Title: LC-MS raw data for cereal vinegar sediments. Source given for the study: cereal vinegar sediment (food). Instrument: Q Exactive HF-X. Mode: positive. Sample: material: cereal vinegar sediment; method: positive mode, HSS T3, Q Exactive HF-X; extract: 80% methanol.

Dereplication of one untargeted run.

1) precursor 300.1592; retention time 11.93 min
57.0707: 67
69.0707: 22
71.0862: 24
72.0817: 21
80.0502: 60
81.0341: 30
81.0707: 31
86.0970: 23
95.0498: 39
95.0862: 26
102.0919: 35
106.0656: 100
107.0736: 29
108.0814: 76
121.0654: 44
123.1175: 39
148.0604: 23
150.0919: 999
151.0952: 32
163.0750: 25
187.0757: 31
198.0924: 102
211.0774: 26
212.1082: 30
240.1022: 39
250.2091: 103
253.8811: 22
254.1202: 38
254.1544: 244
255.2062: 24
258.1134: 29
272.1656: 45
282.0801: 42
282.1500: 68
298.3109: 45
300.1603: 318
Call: Ion formula C18H22NO3+; adduct and structure open.
Peaks: 57.0707 C4H9+; 80.0502 C5H6N+; 106.0656 C7H8N+; 108.0814 C7H10N+; 121.0654 C8H9O+; 150.0919 C9H12NO+; 198.0924 C13H12NO+; 254.1544 C17H20NO+ loss of CH2O2; 272.1656 C17H22NO2+ loss of CO; 282.1500 C18H20NO2+ loss of H2O; 300.1603 C18H22NO3+ (precursor)

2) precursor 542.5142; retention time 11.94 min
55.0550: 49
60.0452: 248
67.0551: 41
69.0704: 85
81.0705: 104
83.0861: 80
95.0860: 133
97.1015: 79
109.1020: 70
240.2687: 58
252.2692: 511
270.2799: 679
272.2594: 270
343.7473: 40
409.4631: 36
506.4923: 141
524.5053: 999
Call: Ion C33H68NO4+, likely [M+H]+ of C33H67NO4; structure open. Likely class: Sphingolipids.
Peaks: 55.0550 C4H7+; 60.0452 C2H6NO+; 67.0551 C5H7+; 69.0704 C5H9+; 81.0705 C6H9+; 83.0861 C6H11+; 95.0860 C7H11+; 97.1015 C7H13+; 109.1020 C8H13+; 240.2687 C16H34N+; 252.2692 C17H34N+; 270.2799 C17H36NO+; 272.2594 C16H34NO2+; 524.5053 C33H66NO3+ loss of H2O

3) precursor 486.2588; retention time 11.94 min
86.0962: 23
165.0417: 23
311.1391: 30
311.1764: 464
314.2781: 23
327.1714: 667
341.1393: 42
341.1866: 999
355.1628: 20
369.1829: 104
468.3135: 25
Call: Not annotated.

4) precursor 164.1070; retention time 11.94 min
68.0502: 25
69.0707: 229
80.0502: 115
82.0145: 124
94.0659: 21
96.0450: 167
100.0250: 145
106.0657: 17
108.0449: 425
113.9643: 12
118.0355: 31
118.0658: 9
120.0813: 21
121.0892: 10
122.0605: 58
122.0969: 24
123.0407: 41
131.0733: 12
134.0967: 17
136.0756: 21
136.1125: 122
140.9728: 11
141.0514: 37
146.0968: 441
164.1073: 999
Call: Ion formula C10H14NO+; adduct and structure open.
Peaks: 68.0502 C4H6N+ loss of C6H8O; 69.0707 C5H9+ loss of C5H5NO; 80.0502 C5H6N+ loss of C5H8O; 94.0659 C6H8N+ loss of C4H6O; 96.0450 C5H6NO+ loss of C5H8; 108.0449 C6H6NO+ loss of C4H8; 120.0813 C8H10N+ loss of C2H4O; 122.0605 C7H8NO+ loss of C3H6; 122.0969 C8H12N+ loss of C2H2O; 136.0756 C8H10NO+ loss of C2H4; 136.1125 C9H14N+ loss of CO; 146.0968 C10H12N+ loss of H2O; 164.1073 C10H14NO+ (precursor)

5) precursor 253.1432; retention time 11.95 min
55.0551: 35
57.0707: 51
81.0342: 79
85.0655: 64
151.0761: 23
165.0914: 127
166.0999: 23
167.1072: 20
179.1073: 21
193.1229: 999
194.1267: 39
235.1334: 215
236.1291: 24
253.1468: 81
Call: Ion C14H21O4+, likely [M+H]+ of C14H20O4; structure open.
Peaks: 57.0707 C4H9+; 81.0342 C5H5O+; 85.0655 C5H9O+; 165.0914 C10H13O2+ loss of C4H8O2; 193.1229 C12H17O2+ loss of C2H4O2; 235.1334 C14H19O3+ loss of H2O; 253.1468 C14H21O4+ (precursor)

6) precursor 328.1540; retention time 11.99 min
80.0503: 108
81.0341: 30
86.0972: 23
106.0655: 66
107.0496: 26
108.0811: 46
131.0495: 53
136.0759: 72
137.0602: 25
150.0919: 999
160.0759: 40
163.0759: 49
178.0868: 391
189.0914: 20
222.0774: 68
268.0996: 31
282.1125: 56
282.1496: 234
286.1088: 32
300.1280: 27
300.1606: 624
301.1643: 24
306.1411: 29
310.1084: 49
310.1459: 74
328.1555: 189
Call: Ion formula C19H22NO4+; adduct and structure open.
Peaks: 80.0503 C5H6N+; 106.0655 C7H8N+; 108.0811 C7H10N+; 131.0495 C9H7O+; 136.0759 C8H10NO+; 150.0919 C9H12NO+; 160.0759 C10H10NO+; 163.0759 C10H11O2+; 178.0868 C10H12NO2+; 222.0774 C11H12NO4+; 282.1496 C18H20NO2+ loss of CH2O2; 300.1606 C18H22NO3+ loss of CO; 310.1459 C19H20NO3+ loss of H2O; 328.1555 C19H22NO4+ (precursor)

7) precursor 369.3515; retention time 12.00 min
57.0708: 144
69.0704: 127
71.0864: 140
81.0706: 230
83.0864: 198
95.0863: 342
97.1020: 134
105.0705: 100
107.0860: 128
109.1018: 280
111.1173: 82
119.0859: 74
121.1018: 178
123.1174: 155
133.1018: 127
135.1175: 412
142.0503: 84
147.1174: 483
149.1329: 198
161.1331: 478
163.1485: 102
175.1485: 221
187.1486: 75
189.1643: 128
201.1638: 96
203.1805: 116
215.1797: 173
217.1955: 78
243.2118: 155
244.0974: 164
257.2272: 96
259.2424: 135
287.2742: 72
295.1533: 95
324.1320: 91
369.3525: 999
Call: Ion formula C27H45+; adduct and structure open. Likely class: Steroids and steroid derivatives.
Peaks: 57.0708 C4H9+; 69.0704 C5H9+; 71.0864 C5H11+; 81.0706 C6H9+; 83.0864 C6H11+; 95.0863 C7H11+; 97.1020 C7H13+; 105.0705 C8H9+; 107.0860 C8H11+; 109.1018 C8H13+; 111.1173 C8H15+; 119.0859 C9H11+; 121.1018 C9H13+; 123.1174 C9H15+; 133.1018 C10H13+; 135.1175 C10H15+; 147.1174 C11H15+; 149.1329 C11H17+; 161.1331 C12H17+; 163.1485 C12H19+; 175.1485 C13H19+; 187.1486 C14H19+; 189.1643 C14H21+; 201.1638 C15H21+; 203.1805 C15H23+; 215.1797 C16H23+; 217.1955 C16H25+; 243.2118 C18H27+; 257.2272 C19H29+; 259.2424 C19H31+; 287.2742 C21H35+ loss of C6H10; 369.3525 C27H45+ (precursor)

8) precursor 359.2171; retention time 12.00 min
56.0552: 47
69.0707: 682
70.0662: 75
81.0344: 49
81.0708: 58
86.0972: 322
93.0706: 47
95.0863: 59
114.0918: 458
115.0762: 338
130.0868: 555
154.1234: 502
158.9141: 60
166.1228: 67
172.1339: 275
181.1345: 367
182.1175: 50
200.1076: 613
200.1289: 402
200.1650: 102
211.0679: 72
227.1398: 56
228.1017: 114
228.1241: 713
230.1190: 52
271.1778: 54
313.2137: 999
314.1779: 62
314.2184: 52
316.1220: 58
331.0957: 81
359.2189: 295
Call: Ion C17H31N2O6+, likely [M+H]+ of C17H30N2O6; structure open.
Peaks: 69.0707 C5H9+; 70.0662 C4H8N+; 81.0344 C5H5O+; 81.0708 C6H9+; 86.0972 C5H12N+; 93.0706 C7H9+; 95.0863 C7H11+; 114.0918 C6H12NO+; 115.0762 C6H11O2+; 130.0868 C6H12NO2+; 154.1234 C9H16NO+; 166.1228 C10H16NO+; 172.1339 C9H18NO2+; 181.1345 C10H17N2O+; 182.1175 C10H16NO2+; 200.1289 C10H18NO3+; 200.1650 C11H22NO2+; 227.1398 C11H19N2O3+; 228.1241 C11H18NO4+; 230.1190 C14H16NO2+; 313.2137 C16H29N2O4+ loss of CH2O2; 359.2189 C17H31N2O6+ (precursor)

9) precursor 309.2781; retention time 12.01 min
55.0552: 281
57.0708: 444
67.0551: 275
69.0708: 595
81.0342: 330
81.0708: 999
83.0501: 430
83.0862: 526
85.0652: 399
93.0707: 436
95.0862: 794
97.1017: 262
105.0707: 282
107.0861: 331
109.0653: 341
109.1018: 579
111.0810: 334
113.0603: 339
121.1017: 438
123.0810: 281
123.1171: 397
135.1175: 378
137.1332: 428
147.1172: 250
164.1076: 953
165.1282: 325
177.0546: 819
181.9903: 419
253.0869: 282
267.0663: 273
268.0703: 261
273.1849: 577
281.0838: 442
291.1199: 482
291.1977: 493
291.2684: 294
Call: Ion formula C20H37O2+; adduct and structure open.
Peaks: 55.0552 C4H7+; 57.0708 C4H9+; 67.0551 C5H7+; 69.0708 C5H9+; 81.0342 C5H5O+; 81.0708 C6H9+; 83.0501 C5H7O+; 83.0862 C6H11+; 85.0652 C5H9O+; 93.0707 C7H9+; 95.0862 C7H11+; 97.1017 C7H13+; 105.0707 C8H9+; 107.0861 C8H11+; 109.0653 C7H9O+; 109.1018 C8H13+; 111.0810 C7H11O+; 113.0603 C6H9O2+; 121.1017 C9H13+; 123.0810 C8H11O+; 123.1171 C9H15+; 135.1175 C10H15+; 137.1332 C10H17+; 147.1172 C11H15+; 165.1282 C11H17O+

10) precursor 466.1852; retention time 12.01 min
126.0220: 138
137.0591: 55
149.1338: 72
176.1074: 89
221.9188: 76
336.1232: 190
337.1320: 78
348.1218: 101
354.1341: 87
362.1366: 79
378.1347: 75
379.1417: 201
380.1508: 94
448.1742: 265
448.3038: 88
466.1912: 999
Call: Not annotated.

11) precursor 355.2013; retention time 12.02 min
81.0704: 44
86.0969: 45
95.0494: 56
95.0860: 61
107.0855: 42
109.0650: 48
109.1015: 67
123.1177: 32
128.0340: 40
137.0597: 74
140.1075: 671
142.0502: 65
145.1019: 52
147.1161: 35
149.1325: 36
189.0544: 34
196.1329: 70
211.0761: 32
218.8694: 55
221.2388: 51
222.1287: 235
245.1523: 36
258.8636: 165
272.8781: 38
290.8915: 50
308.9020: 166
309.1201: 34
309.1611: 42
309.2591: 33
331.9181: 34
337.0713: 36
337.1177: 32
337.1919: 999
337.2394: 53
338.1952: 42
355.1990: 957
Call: No annotation.

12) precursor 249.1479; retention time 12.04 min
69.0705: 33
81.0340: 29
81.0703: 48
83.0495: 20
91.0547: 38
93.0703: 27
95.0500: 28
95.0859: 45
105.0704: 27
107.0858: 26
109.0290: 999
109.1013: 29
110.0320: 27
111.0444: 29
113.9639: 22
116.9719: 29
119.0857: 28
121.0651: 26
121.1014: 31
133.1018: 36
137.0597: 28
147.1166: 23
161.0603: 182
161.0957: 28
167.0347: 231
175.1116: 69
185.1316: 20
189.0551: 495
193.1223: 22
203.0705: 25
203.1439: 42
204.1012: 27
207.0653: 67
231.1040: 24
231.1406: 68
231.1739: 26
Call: Ion formula C15H21O3+; adduct and structure open.
Peaks: 81.0703 C6H9+; 95.0859 C7H11+; 109.0290 C6H5O2+; 161.0603 C10H9O2+ loss of C5H12O; 175.1116 C12H15O+ loss of C3H6O2; 203.1439 C14H19O+ loss of CH2O2

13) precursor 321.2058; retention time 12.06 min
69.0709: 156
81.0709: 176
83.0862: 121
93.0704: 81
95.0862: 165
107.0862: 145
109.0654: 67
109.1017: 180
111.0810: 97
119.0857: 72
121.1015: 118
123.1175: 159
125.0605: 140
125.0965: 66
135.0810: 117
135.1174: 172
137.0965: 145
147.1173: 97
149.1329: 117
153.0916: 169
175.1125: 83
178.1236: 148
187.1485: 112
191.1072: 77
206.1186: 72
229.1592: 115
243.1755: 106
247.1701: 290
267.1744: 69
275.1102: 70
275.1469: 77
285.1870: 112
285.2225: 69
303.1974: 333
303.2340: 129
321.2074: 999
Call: Ion formula C19H29O4+; adduct and structure open.
Peaks: 69.0709 C5H9+; 81.0709 C6H9+; 83.0862 C6H11+; 93.0704 C7H9+; 95.0862 C7H11+; 107.0862 C8H11+; 109.0654 C7H9O+; 109.1017 C8H13+; 111.0810 C7H11O+; 119.0857 C9H11+; 121.1015 C9H13+; 123.1175 C9H15+; 125.0605 C7H9O2+; 125.0965 C8H13O+; 135.0810 C9H11O+; 135.1174 C10H15+; 137.0965 C9H13O+; 147.1173 C11H15+; 149.1329 C11H17+; 153.0916 C9H13O2+; 175.1125 C12H15O+; 187.1485 C14H19+; 191.1072 C12H15O2+; 229.1592 C16H21O+ loss of C3H8O3; 243.1755 C17H23O+ loss of C2H6O3; 247.1701 C16H23O2+ loss of C3H6O2; 285.1870 C19H25O2+ loss of 2 H2O; 303.1974 C19H27O3+ loss of H2O; 321.2074 C19H29O4+ (precursor)

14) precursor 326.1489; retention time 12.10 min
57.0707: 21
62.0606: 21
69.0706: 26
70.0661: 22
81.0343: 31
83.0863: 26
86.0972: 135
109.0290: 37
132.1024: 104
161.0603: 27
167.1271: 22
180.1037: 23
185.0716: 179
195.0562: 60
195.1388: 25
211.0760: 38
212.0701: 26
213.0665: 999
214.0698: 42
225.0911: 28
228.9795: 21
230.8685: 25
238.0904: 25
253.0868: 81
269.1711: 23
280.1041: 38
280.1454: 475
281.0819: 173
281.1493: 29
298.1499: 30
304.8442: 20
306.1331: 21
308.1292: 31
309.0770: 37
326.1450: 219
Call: Ion C18H20N3O3+, likely [M+H]+ of C18H19N3O3; structure open.
Peaks: 86.0972 C5H12N+; 132.1024 C6H14NO2+; 185.0716 C11H9N2O+; 195.0562 C12H7N2O+; 213.0665 C12H9N2O2+; 253.0868 C16H13O3+ loss of C2H7N3; 280.1454 C17H18N3O+ loss of CH2O2
Possible structures for C18H19N3O3 [M+H]+ (probability): CC(C)CC(NC(=O)c1cc2c(cn1)[nH]c1ccccc12)C(=O)O (21%); CCC(C)C(NC(=O)c1cc2c(cn1)[nH]c1ccccc12)C(=O)O (18%); not listed (61%)

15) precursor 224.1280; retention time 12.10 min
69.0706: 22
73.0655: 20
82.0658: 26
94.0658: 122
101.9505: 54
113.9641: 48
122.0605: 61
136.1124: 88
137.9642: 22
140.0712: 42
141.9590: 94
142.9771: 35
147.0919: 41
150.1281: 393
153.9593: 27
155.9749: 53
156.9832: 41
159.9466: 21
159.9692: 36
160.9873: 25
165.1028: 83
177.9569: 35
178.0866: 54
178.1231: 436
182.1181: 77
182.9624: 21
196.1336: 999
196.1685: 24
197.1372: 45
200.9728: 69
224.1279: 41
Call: Ion formula C12H18NO3+; adduct and structure open.
Peaks: 94.0658 C6H8N+; 122.0605 C7H8NO+; 136.1124 C9H14N+ loss of C3H4O3; 140.0712 C7H10NO2+ loss of C5H8O; 150.1281 C10H16N+ loss of C2H2O3; 178.0866 C10H12NO2+ loss of C2H6O; 178.1231 C11H16NO+ loss of CH2O2; 182.1181 C10H16NO2+ loss of C2H2O; 196.1336 C11H18NO2+ loss of CO; 224.1279 C12H18NO3+ (precursor)

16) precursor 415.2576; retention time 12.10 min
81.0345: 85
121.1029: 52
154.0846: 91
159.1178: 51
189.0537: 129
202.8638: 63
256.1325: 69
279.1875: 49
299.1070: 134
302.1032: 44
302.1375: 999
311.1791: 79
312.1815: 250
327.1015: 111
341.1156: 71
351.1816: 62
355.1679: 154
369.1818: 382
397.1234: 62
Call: Unassigned.

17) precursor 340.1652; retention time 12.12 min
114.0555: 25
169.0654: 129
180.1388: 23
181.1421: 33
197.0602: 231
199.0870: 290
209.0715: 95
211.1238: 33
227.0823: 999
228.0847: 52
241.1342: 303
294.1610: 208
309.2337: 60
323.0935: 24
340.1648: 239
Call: Ion C19H22N3O3+, likely [M+H]+ of C19H21N3O3; structure open.
Peaks: 169.0654 C12H9O+; 197.0602 C13H9O2+; 199.0870 C12H11N2O+; 209.0715 C13H9N2O+; 227.0823 C13H11N2O2+; 241.1342 C15H17N2O+ loss of C4H5NO2; 294.1610 C18H20N3O+ loss of CH2O2; 340.1648 C19H22N3O3+ (precursor)
Possible structures for C19H21N3O3 [M+H]+ (probability): CCC(C)C(NC(=O)c1cc2c([nH]c3ccccc32)c(C)n1)C(=O)O (7%); Cc1nc(C(=O)NC(CC(C)C)C(=O)O)cc2c1[nH]c1ccccc12 (5%); not listed (88%)

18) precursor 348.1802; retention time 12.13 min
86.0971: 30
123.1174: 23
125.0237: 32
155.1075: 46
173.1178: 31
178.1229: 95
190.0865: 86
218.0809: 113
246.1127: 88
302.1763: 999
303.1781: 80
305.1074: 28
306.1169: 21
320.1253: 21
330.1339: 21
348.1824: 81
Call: Ion C19H26NO5+, likely [M+H]+ of C19H25NO5; structure open.
Peaks: 155.1075 C9H15O2+; 178.1229 C11H16NO+; 190.0865 C11H12NO2+; 246.1127 C14H16NO3+; 302.1763 C18H24NO3+ loss of CH2O2; 348.1824 C19H26NO5+ (precursor)
